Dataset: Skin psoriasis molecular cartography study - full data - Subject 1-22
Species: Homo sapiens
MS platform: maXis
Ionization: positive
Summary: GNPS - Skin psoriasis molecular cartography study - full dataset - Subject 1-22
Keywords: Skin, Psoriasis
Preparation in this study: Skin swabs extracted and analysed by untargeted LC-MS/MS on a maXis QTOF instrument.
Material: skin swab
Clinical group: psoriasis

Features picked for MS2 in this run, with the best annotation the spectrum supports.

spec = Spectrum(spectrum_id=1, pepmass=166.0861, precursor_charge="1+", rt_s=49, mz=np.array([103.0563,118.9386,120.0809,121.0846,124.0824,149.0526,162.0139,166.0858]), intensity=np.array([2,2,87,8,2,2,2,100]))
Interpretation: Phenylalanine, NC(Cc1ccccc1)C(=O)O; C9H11NO2, [M+H]+. No standard was run. (p = 0.92).
Candidates for C9H11NO2 [M+H]+, with the chance of each: Phenylalanine, NC(Cc1ccccc1)C(=O)O (0.92); none of these (0.08)
Assigned peaks: 120.0809 = C8H10N+ phenylalanine immonium; 166.0858 = C9H12NO2+ precursor

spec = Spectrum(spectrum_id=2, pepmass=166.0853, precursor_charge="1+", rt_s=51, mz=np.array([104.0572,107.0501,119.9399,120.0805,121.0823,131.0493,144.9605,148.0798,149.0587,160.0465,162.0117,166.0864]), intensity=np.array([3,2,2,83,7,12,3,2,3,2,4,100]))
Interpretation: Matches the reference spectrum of Phenylalanine. Formula C9H11NO2, ion [M+H]+, structure NC(Cc1ccccc1)C(=O)O.
Assigned peaks: 107.0501 = C7H7O+; 120.0805 = C8H10N+; 131.0493 = C9H7O+; 149.0587 = C9H9O2+; 166.0864 = C9H12NO2+ precursor

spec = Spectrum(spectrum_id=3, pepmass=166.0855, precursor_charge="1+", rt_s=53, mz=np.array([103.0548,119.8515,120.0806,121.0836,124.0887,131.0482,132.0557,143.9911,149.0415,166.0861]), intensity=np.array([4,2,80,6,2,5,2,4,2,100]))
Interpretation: Composition C9H12NO2+; not identified further. (p = 0.92).
Candidates, with the chance of each: Cinnamic acid, O=C(O)C=Cc1ccccc1 as [M+NH4]+ (0.30); Phenylalanine, NC(Cc1ccccc1)C(=O)O as [M+H]+ (0.08); none of these (0.62)
Assigned peaks: 103.0548 = C8H7+; 120.0806 = C8H10N+; 131.0482 = C9H7O+; 166.0861 = C9H12NO2+ precursor

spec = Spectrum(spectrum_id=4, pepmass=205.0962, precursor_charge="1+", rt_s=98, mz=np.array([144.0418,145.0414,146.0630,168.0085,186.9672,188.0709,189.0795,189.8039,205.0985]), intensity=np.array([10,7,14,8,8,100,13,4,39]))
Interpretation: Tryptophan, NC(Cc1c[nH]c2ccccc12)C(=O)O; C11H12N2O2, [M+H]+. No standard was run. (p = 0.92).
Candidates for C11H12N2O2 [M+H]+, with the chance of each: Tryptophan, NC(Cc1c[nH]c2ccccc12)C(=O)O (0.92); none of these (0.08)
Assigned peaks: 188.0709 = C11H10NO2+; 189.0795 = C11H11NO2+•; 205.0985 = C11H13N2O2+ precursor

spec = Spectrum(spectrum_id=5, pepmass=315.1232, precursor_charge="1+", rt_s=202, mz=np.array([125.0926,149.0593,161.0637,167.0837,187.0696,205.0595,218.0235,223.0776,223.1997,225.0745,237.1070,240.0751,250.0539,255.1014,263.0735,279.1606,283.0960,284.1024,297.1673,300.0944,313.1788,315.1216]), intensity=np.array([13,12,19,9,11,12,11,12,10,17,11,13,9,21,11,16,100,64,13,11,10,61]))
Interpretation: Likely formula C18H18O5 ([M+H]+, ion C18H19O5+). (p = 0.94).
Assigned peaks: 149.0593 = C9H9O2+; 225.0745 = C11H13O5+; 255.1014 = C16H15O3+; 283.0960 = C17H15O4+; 284.1024 = C17H16O4+•; 315.1216 = C18H19O5+ precursor

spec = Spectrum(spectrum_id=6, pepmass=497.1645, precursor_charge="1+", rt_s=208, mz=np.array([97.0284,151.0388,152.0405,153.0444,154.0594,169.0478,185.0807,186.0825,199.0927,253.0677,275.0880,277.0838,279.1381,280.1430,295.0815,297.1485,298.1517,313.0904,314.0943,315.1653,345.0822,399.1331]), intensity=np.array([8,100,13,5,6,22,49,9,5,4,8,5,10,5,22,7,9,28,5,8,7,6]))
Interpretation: Likely formula C23H28O12 ([M+H]+, ion C23H29O12+). (p = 0.95).
Candidates for C23H28O12 [M+H]+, with the chance of each: COc1cc(C(=O)OCC2OC(Oc3cc(OC)c(OC)c(OC)c3)C(O)C(O)C2O)ccc1O (0.44); none of these (0.56)
Assigned peaks: 97.0284 = C5H5O2+; 151.0388 = C8H7O3+; 185.0807 = C9H13O4+; 279.1381 = C19H19O2+; 295.0815 = C14H15O7+; 297.1485 = C19H21O3+; 313.0904 = C14H17O8+; 345.0822 = C14H17O10+

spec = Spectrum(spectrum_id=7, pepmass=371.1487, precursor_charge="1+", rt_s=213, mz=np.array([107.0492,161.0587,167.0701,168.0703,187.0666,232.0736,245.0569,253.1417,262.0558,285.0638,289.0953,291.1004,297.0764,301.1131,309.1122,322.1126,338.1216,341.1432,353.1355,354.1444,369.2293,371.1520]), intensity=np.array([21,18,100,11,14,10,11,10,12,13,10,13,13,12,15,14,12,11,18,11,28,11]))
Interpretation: Composition C21H23O6+; not identified further. (p = 0.90).
Assigned peaks: 107.0492 = C7H7O+; 161.0587 = C10H9O2+; 167.0701 = C9H11O3+; 232.0736 = C13H12O4+•; 291.1004 = C19H15O3+; 297.0764 = C17H13O5+; 309.1122 = C19H17O4+; 353.1355 = C21H21O5+; 354.1444 = C21H22O5+•; 371.1520 = C21H23O6+ precursor

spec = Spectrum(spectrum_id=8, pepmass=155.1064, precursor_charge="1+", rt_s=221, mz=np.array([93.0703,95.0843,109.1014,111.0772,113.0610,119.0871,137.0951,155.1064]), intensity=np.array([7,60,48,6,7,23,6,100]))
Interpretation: Likely formula C9H14O2 ([M+H]+, ion C9H15O2+). Likely class: Lactones. (p = 0.97).
Candidates for C9H14O2 [M+H]+, with the chance of each: Octahydrocoumarin, trans-(-)-, O=C1CCC2CCCCC2O1 (0.33); 5-pent-1-enyloxolan-2-one, CCCC=CC1CCC(=O)O1 (0.18); 5-(3-methylbut-1-enyl)oxolan-2-one, CC(C)C=CC1CCC(=O)O1 (0.05); 5-(2,2-dimethylcyclopropyl)oxolan-2-one, CC1(C)CC1C1CCC(=O)O1 (0.03); none of these (0.41)
Assigned peaks: 93.0703 = C7H9+; 95.0843 = C7H11+; 109.1014 = C8H13+; 137.0951 = C9H13O+; 155.1064 = C9H15O2+ precursor

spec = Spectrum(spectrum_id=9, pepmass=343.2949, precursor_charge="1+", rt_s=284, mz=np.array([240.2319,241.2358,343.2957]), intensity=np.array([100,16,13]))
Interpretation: Composition C19H39N2O3+; not identified further. Likely class: Carboxylic acids and derivatives. (p = 0.99).
Assigned peaks: 240.2319 = C15H30NO+; 343.2957 = C19H39N2O3+ precursor

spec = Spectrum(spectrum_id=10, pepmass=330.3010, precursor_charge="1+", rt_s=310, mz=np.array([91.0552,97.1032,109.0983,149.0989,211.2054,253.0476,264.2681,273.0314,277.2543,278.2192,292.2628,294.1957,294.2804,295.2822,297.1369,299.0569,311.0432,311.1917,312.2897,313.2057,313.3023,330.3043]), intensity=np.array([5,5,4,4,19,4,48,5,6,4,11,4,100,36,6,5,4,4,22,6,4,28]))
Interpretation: Likely formula C19H39NO3 ([M+H]+, ion C19H40NO3+). (p = 0.92).
Assigned peaks: 91.0552 = C7H7+; 211.2054 = C14H27O+; 264.2681 = C18H34N+; 277.2543 = C19H33O+; 294.2804 = C19H36NO+; 312.2897 = C19H38NO2+

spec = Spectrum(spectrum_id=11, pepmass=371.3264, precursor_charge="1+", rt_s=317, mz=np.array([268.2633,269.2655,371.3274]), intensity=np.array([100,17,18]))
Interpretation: Composition C21H43N2O3+; not identified further. (p = 0.99).
Assigned peaks: 268.2633 = C17H34NO+; 371.3274 = C21H43N2O3+ precursor

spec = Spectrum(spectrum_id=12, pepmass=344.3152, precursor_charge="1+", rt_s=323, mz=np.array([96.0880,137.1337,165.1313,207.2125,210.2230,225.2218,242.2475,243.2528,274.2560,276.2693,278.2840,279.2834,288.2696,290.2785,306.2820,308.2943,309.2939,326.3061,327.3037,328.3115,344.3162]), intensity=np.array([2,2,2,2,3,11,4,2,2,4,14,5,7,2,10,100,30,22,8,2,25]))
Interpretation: Likely formula C20H41NO3 ([M+H]+, ion C20H42NO3+). (p = 0.97).
Assigned peaks: 225.2218 = C15H29O+; 276.2693 = C19H34N+; 278.2840 = C19H36N+; 308.2943 = C20H38NO+; 326.3061 = C20H40NO2+; 344.3162 = C20H42NO3+ precursor

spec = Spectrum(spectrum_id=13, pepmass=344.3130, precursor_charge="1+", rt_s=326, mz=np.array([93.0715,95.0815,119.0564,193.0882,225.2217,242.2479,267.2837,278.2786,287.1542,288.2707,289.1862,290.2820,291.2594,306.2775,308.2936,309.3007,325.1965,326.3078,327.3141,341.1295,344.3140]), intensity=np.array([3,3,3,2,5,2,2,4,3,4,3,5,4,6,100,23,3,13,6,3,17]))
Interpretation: Likely formula C20H41NO3 ([M+H]+, ion C20H42NO3+). (p = 0.96).
Assigned peaks: 225.2217 = C15H29O+; 290.2820 = C20H36N+; 308.2936 = C20H38NO+; 344.3140 = C20H42NO3+ precursor

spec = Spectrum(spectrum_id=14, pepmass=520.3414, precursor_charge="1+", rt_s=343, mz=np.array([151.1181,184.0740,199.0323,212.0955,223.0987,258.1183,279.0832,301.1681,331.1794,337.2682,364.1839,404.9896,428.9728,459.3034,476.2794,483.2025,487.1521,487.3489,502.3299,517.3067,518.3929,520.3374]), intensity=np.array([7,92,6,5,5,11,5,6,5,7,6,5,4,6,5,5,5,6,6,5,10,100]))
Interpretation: Lipid: LPC 18:2 (C26H50NO7P, [M+H]+).
Assigned peaks: 184.0740 = C5H15NO4P+; 476.2794 = C23H43NO7P+; 502.3299 = C26H49NO6P+; 520.3374 = C26H51NO7P+ precursor

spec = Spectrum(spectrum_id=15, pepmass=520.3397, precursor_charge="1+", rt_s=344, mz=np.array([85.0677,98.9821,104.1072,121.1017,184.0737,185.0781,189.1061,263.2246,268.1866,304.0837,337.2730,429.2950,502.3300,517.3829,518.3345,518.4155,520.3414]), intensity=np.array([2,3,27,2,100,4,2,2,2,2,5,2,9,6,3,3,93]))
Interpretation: Fragments are those of a lysophosphatidylcholine. Mass fits LPC 18:2, C26H50NO7P, as [M+H]+. Double-bond position and branching are not determined.
Assigned peaks: 104.1072 = C5H14NO+; 184.0737 = C5H15NO4P+; 337.2730 = C21H37O3+; 502.3300 = C26H49NO6P+; 520.3414 = C26H51NO7P+ precursor

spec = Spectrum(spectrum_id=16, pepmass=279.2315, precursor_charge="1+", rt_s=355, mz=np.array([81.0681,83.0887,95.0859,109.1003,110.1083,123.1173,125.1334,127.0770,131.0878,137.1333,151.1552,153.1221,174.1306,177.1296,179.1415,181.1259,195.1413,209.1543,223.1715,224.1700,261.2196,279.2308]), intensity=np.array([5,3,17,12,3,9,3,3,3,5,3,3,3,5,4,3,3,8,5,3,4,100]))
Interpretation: Composition C18H31O2+; not identified further. (p = 1.00).
Assigned peaks: 95.0859 = C7H11+; 109.1003 = C8H13+; 123.1173 = C9H15+; 125.1334 = C9H17+; 137.1333 = C10H17+; 179.1415 = C12H19O+; 209.1543 = C13H21O2+; 261.2196 = C18H29O+; 279.2308 = C18H31O2+ precursor

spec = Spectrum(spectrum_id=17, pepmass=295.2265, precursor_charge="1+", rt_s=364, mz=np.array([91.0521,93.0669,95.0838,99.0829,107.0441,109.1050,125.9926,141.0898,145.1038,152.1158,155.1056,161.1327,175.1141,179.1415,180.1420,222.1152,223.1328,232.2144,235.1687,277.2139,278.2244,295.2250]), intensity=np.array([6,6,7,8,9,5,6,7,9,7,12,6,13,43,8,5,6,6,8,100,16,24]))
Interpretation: Composition C18H31O3+; not identified further. (p = 1.00).
Assigned peaks: 141.0898 = C8H13O2+; 155.1056 = C9H15O2+; 161.1327 = C12H17+; 179.1415 = C12H19O+; 223.1328 = C13H19O3+; 235.1687 = C15H23O2+; 277.2139 = C18H29O2+; 278.2244 = C18H30O2+•; 295.2250 = C18H31O3+ precursor

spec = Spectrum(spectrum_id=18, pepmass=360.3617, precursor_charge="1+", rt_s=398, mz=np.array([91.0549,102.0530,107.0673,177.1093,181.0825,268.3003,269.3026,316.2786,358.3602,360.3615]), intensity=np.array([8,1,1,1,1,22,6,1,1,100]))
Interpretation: [M]+ of C25H46N: Cetalkonium, CCCCCCCCCCCCCCCC[N+](C)(C)Cc1ccccc1, or an isomer much like it. Likely class: Benzene and substituted derivatives. (p = 0.97).
Candidates for C25H46N [M]+, with the chance of each: Cetalkonium, CCCCCCCCCCCCCCCC[N+](C)(C)Cc1ccccc1 (0.97); none of these (0.03)
Assigned peaks: 91.0549 = C7H7+; 268.3003 = C18H38N+; 360.3615 = C25H46N+ precursor

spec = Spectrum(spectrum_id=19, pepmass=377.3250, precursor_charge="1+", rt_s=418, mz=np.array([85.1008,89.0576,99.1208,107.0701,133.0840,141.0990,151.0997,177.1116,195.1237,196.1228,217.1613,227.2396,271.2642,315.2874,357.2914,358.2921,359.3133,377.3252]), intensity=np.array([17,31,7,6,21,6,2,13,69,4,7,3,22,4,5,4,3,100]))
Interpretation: Likely formula C21H44O5 ([M+H]+, ion C21H45O5+). (p = 0.95).
Candidates for C21H44O5 [M+H]+, with the chance of each: 2-[2-[2-(2-tridecoxyethoxy)ethoxy]ethoxy]ethanol, CCCCCCCCCCCCCOCCOCCOCCOCCO (0.43); 2-[2-[2-[2-(11-methyldodecoxy)ethoxy]ethoxy]ethoxy]ethanol, CC(C)CCCCCCCCCCOCCOCCOCCOCCO (0.05); none of these (0.52)
Assigned peaks: 85.1008 = C6H13+; 107.0701 = C4H11O3+; 195.1237 = C8H19O5+; 271.2642 = C17H35O2+; 315.2874 = C19H39O3+; 359.3133 = C21H43O4+; 377.3252 = C21H45O5+ precursor

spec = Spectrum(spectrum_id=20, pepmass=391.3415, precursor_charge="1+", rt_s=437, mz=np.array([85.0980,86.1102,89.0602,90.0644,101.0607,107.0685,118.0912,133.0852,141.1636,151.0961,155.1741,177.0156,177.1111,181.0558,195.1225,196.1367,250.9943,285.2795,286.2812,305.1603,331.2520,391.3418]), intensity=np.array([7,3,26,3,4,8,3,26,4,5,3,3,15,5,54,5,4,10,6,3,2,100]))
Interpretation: Likely formula C22H46O5 ([M+H]+, ion C22H47O5+). (p = 0.95).
Candidates for C22H46O5 [M+H]+, with the chance of each: 2-[2-[2-(2-tetradecoxyethoxy)ethoxy]ethoxy]ethanol, CCCCCCCCCCCCCCOCCOCCOCCOCCO (0.48); none of these (0.52)
Assigned peaks: 101.0607 = C5H9O2+; 141.1636 = C10H21+; 151.0961 = C6H15O4+; 195.1225 = C8H19O5+; 285.2795 = C18H37O2+; 391.3418 = C22H47O5+ precursor

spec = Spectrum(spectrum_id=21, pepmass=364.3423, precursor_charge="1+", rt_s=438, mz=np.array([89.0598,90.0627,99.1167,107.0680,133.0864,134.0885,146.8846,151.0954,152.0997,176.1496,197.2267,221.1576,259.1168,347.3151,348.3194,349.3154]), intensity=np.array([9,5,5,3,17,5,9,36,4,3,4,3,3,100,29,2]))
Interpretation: Composition C20H46NO4+; not identified further. Another ion of the same compound would help confirm this. (p = 0.95).
Assigned peaks: 99.1167 = C7H15+; 151.0954 = C6H15O4+; 347.3151 = C20H43O4+

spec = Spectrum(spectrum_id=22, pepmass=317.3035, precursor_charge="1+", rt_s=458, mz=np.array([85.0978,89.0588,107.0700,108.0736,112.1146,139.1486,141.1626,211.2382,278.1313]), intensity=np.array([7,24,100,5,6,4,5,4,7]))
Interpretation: Likely formula C19H40O3 ([M+H]+, ion C19H41O3+). (p = 0.98).
Candidates for C19H40O3 [M+H]+, with the chance of each: 2-(2-pentadecoxyethoxy)ethanol, CCCCCCCCCCCCCCCOCCOCCO (0.50); 2-[2-(3,7,11-trimethyldodecoxy)ethoxy]ethanol, CC(C)CCCC(C)CCCC(C)CCOCCOCCO (0.04); none of these (0.46)
Assigned peaks: 107.0700 = C4H11O3+; 141.1626 = C10H21+

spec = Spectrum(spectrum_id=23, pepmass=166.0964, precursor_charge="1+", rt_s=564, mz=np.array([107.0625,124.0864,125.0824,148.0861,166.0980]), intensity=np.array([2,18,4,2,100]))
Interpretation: Likely formula C8H11N3O ([M+H]+, ion C8H12N3O+). (p = 1.00).
Assigned peaks: 124.0864 = C6H10N3+; 148.0861 = C8H10N3+; 166.0980 = C8H12N3O+ precursor
